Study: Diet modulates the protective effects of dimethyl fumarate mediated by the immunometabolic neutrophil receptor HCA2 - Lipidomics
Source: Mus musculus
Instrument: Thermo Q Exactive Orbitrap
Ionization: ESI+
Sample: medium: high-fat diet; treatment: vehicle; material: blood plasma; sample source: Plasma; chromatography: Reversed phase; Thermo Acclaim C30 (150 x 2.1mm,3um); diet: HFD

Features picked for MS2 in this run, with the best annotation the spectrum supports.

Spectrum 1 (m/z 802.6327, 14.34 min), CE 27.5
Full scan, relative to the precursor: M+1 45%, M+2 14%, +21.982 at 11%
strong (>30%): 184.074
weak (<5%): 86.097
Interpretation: [M+H]+ of PC 37:1, C45H88NO8P. Confidence 1.00.
Fragment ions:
- m/z 184.074 C5H15NO4P+

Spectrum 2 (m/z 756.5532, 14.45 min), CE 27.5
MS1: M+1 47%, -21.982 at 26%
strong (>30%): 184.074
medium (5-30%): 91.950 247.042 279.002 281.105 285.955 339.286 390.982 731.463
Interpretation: Level 3: PC 34:3 | C42H78NO8P | [M+H]+. Only the total of carbons and double bonds is known.
Fragment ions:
- m/z 184.074 C5H15NO4P+

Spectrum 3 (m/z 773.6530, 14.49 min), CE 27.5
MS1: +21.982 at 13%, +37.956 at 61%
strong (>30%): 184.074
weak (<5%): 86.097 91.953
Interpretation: Lipid: SM 39:1;O2 (C44H89N2O6P, [M+H]+). Only the total of carbons and double bonds is known.
Fragment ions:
- m/z 86.097 C5H12N+
- m/z 184.074 C5H15NO4P+

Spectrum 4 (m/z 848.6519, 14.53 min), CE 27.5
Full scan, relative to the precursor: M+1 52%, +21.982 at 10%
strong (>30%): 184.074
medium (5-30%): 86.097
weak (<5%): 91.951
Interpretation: ether phosphatidylcholine; PC O-42:6; C50H90NO7P; [M+H]+.
Fragment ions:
- m/z 86.097 C5H12N+
- m/z 184.074 C5H15NO4P+

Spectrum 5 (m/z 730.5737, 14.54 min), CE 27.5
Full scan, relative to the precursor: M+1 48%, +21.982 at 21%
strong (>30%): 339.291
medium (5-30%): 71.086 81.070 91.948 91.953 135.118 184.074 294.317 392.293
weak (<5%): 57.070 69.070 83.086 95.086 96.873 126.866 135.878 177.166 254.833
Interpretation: Ion formula C41H81NO7P+; adduct and structure open. Likely class: Glycerophospholipids. Confidence 1.00.
Fragment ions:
- m/z 57.070 C4H9+
- m/z 69.070 C5H9+
- m/z 71.086 C5H11+
- m/z 81.070 C6H9+
- m/z 83.086 C6H11+
- m/z 135.118 C10H15+
- m/z 184.074 C5H15NO4P+
- m/z 294.317 C20H40N+
- m/z 339.291 C21H39O3+

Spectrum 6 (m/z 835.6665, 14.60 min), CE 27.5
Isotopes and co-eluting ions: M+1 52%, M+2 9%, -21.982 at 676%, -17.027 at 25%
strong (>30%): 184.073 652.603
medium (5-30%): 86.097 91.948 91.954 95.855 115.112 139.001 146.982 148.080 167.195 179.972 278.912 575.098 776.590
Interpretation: Ion C47H93N2NaO6P+, likely [M+Na]+ of C47H93N2O6P; structure open. Likely class: Sphingolipids. Confidence 0.94.
Fragment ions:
- m/z 86.097 C5H12N+
- m/z 115.112 C7H15O+
- m/z 146.982 C2H5NaO4P+
- m/z 776.590 C44H84NNaO6P+ (loss of C3H9N)

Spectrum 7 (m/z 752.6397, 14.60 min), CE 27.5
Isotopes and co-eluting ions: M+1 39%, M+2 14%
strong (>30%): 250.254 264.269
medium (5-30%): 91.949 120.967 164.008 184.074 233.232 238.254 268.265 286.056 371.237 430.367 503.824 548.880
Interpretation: Ion C45H86NO7+, likely [M+H-H2O]+ of C45H87NO8; structure open. Confidence 0.95.
Fragment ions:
- m/z 238.254 C16H32N+
- m/z 250.254 C17H32N+
- m/z 264.269 C18H34N+
- m/z 268.265 C17H34NO+

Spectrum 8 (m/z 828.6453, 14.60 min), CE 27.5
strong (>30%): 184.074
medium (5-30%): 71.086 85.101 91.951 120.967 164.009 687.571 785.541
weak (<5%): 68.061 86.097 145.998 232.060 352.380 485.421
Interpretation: Ion C47H91NO8P+, likely [M+H]+ of C47H90NO8P; structure open. Likely class: Glycerophospholipids. Confidence 0.93.
Fragment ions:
- m/z 71.086 C5H11+
- m/z 85.101 C6H13+
- m/z 86.097 C5H12N+
- m/z 184.074 C5H15NO4P+
- m/z 485.421 C29H57O5+
- m/z 687.571 C40H80O6P+

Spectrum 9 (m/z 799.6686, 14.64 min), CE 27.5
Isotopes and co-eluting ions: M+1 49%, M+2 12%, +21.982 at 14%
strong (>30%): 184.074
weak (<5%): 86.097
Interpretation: [M+H]+ of SM 41:2;O2, C46H91N2O6P. Confidence 0.97.
Fragment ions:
- m/z 184.074 C5H15NO4P+

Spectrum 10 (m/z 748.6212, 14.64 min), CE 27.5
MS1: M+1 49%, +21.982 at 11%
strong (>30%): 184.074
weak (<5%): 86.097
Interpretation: [M+H]+ of PC O-34:0, C42H86NO7P. Confidence 0.97.
Fragment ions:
- m/z 184.074 C5H15NO4P+

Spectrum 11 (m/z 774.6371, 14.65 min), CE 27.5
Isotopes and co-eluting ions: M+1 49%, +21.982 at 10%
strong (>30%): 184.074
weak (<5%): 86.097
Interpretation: [M+H]+ of PC O-36:1, C44H88NO7P. Confidence 0.99.
Fragment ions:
- m/z 184.074 C5H15NO4P+

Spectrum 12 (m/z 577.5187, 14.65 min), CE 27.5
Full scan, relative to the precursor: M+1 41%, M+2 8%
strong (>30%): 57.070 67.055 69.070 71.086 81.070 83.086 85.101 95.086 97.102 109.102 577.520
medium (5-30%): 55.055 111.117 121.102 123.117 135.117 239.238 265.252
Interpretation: Best ion formula, uncertain: C37H69O4+.
Fragment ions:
- m/z 55.055 C4H7+
- m/z 57.070 C4H9+
- m/z 67.055 C5H7+
- m/z 69.070 C5H9+
- m/z 71.086 C5H11+
- m/z 81.070 C6H9+
- m/z 83.086 C6H11+
- m/z 85.101 C6H13+
- m/z 95.086 C7H11+
- m/z 97.102 C7H13+
- m/z 109.102 C8H13+
- m/z 111.117 C8H15+
- m/z 121.102 C9H13+
- m/z 123.117 C9H15+
- m/z 135.117 C10H15+
- m/z 239.238 C16H31O+
- m/z 265.252 C18H33O+
- m/z 577.520 C37H69O4+ (precursor)

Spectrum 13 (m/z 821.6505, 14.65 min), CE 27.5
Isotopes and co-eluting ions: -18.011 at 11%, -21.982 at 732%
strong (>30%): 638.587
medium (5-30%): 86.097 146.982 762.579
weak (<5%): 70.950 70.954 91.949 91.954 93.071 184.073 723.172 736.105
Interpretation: [M+Na]+ of SM 41:2;O2, C46H91N2O6P. Confidence 0.97.
Fragment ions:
- m/z 86.097 C5H12N+
- m/z 146.982 C2H5NaO4P+
- m/z 762.579 C43H82NNaO6P+ (loss of C3H9N)

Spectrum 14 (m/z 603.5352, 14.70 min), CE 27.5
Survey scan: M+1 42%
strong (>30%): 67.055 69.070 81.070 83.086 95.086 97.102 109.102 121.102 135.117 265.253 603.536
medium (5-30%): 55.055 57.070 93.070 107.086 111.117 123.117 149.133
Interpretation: Ion C39H71O4+, likely [M+H-H2O]+ of C39H72O5; structure open. Likely class: Glycerolipids. Confidence 0.95.
Fragment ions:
- m/z 55.055 C4H7+
- m/z 57.070 C4H9+
- m/z 67.055 C5H7+
- m/z 69.070 C5H9+
- m/z 81.070 C6H9+
- m/z 83.086 C6H11+
- m/z 93.070 C7H9+
- m/z 95.086 C7H11+
- m/z 97.102 C7H13+
- m/z 107.086 C8H11+
- m/z 109.102 C8H13+
- m/z 111.117 C8H15+
- m/z 121.102 C9H13+
- m/z 123.117 C9H15+
- m/z 135.117 C10H15+
- m/z 149.133 C11H17+
- m/z 265.253 C18H33O+
- m/z 603.536 C39H71O4+ (precursor)

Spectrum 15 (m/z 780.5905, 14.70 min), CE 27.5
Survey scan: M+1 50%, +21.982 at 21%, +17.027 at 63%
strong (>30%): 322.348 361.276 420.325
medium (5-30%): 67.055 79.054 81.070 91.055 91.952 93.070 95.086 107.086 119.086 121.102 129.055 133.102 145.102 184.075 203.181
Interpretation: Ion formula C45H83NO7P+; adduct and structure open. Likely class: Glycerophospholipids. Confidence 1.00.
Fragment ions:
- m/z 67.055 C5H7+
- m/z 79.054 C6H7+
- m/z 81.070 C6H9+
- m/z 91.055 C7H7+
- m/z 93.070 C7H9+
- m/z 95.086 C7H11+
- m/z 107.086 C8H11+
- m/z 119.086 C9H11+
- m/z 121.102 C9H13+
- m/z 129.055 C6H9O3+
- m/z 133.102 C10H13+
- m/z 145.102 C11H13+
- m/z 203.181 C15H23+
- m/z 322.348 C22H44N+
- m/z 361.276 C23H37O3+

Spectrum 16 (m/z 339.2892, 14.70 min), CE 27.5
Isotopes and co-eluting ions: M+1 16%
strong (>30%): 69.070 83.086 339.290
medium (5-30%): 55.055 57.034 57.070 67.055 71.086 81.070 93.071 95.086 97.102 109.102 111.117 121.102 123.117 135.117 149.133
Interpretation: Ion formula C21H39O3+; adduct and structure open. Likely class: Glycerolipids. Possibly formed in the source. Confidence 1.00.
Fragment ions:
- m/z 55.055 C4H7+
- m/z 57.034 C3H5O+
- m/z 57.070 C4H9+
- m/z 67.055 C5H7+
- m/z 69.070 C5H9+
- m/z 71.086 C5H11+
- m/z 81.070 C6H9+
- m/z 83.086 C6H11+
- m/z 93.071 C7H9+
- m/z 95.086 C7H11+
- m/z 97.102 C7H13+
- m/z 109.102 C8H13+
- m/z 111.117 C8H15+
- m/z 121.102 C9H13+
- m/z 123.117 C9H15+
- m/z 135.117 C10H15+
- m/z 149.133 C11H17+
- m/z 339.290 C21H39O3+ (precursor)

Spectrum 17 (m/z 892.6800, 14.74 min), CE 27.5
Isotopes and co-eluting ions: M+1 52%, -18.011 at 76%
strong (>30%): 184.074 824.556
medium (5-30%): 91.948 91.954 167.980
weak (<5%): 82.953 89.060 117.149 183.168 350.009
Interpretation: [M+H]+ of PC 44:5, C52H94NO8P (rule-based lipid annotation).
Fragment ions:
- m/z 184.074 C5H15NO4P+

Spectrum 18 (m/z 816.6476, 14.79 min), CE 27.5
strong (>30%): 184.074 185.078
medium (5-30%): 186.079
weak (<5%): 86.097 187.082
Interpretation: Ion C46H91NO8P+, likely [M+H]+ of C46H90NO8P; structure open. Likely class: Glycerophospholipids. Confidence 0.99.
Fragment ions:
- m/z 86.097 C5H12N+
- m/z 184.074 C5H15NO4P+

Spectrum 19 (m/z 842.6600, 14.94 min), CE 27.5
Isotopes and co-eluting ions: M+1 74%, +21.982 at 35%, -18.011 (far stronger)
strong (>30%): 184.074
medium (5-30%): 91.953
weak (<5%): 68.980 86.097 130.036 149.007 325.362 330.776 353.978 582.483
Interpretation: [M+H]+ of PC 40:2, C48H92NO8P (rule-based lipid annotation).
Fragment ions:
- m/z 184.074 C5H15NO4P+

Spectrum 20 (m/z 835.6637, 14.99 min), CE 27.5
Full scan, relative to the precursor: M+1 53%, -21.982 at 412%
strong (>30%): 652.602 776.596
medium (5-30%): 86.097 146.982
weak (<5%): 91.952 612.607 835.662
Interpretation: [M+Na]+ of SM 42:2;O2, C47H93N2O6P. Confidence 0.96.
Fragment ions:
- m/z 86.097 C5H12N+
- m/z 146.982 C2H5NaO4P+
- m/z 776.596 C44H84NNaO6P+ (loss of C3H9N)
- m/z 835.662 C47H93N2NaO6P+ (precursor)

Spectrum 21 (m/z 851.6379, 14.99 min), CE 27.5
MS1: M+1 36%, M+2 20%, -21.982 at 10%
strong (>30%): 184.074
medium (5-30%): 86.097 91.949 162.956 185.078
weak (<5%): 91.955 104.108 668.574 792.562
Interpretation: [M+K]+ of SM 42:2;O2, C47H93N2O6P. Another ion of the same compound would help confirm this. Confidence 0.93.
Fragment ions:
- m/z 86.097 C5H12N+
- m/z 162.956 C2H5KO4P+

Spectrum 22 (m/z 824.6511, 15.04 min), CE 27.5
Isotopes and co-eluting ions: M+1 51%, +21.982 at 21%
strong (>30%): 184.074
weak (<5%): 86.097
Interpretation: [M+H]+ of PC O-40:4, C48H90NO7P. Confidence 0.93.
Fragment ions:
- m/z 184.074 C5H15NO4P+

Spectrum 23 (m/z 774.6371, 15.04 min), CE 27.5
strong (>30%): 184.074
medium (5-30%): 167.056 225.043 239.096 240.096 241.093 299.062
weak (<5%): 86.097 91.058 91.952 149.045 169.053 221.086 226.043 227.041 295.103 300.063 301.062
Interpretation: [M+H]+ of PC O-36:1, C44H88NO7P. Confidence 0.96.
Fragment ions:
- m/z 184.074 C5H15NO4P+

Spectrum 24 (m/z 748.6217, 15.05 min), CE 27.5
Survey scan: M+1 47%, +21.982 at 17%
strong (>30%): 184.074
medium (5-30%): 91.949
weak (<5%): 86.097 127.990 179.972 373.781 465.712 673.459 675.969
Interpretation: Lipid: PC O-34:0 (C42H86NO7P, [M+H]+). Sum composition; the individual chains are not resolved.
Fragment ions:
- m/z 184.074 C5H15NO4P+

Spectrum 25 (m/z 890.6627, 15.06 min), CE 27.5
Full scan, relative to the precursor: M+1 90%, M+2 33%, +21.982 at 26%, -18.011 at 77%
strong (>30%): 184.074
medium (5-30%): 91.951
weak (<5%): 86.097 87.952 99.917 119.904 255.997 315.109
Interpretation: Fragments are those of a phosphatidylcholine. Mass fits PC 44:6, C52H92NO8P, as [M+H]+. Only the total of carbons and double bonds is known.
Fragment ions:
- m/z 86.097 C5H12N+
- m/z 184.074 C5H15NO4P+

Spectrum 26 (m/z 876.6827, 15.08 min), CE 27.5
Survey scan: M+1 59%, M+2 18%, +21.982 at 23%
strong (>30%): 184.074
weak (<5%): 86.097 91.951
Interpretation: ether phosphatidylcholine; PC O-44:6; C52H94NO7P; [M+H]+.
Fragment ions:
- m/z 86.097 C5H12N+
- m/z 184.074 C5H15NO4P+

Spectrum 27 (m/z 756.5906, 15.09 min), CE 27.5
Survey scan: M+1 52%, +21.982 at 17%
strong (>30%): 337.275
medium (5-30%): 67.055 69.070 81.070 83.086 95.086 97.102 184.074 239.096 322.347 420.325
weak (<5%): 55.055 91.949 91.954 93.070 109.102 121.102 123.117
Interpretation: Ion formula C43H83NO7P+; adduct and structure open. Likely class: Glycerophospholipids. Confidence 1.00.
Fragment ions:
- m/z 55.055 C4H7+
- m/z 67.055 C5H7+
- m/z 69.070 C5H9+
- m/z 81.070 C6H9+
- m/z 83.086 C6H11+
- m/z 95.086 C7H11+
- m/z 97.102 C7H13+
- m/z 109.102 C8H13+
- m/z 121.102 C9H13+
- m/z 123.117 C9H15+
- m/z 184.074 C5H15NO4P+
- m/z 322.347 C22H44N+
- m/z 337.275 C21H37O3+
- m/z 420.325 C22H47NO4P+

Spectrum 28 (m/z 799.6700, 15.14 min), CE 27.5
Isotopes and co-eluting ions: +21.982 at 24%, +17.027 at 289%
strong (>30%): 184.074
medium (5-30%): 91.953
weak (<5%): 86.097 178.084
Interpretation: [M+H]+ of SM 41:2;O2, C46H91N2O6P (rule-based lipid annotation).
Fragment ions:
- m/z 184.074 C5H15NO4P+

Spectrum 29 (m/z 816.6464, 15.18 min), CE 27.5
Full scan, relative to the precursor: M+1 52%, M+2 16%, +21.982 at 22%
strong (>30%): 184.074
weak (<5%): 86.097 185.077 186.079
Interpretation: [M+H]+ of PC 38:1, C46H90NO8P (rule-based lipid annotation).
Fragment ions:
- m/z 184.074 C5H15NO4P+
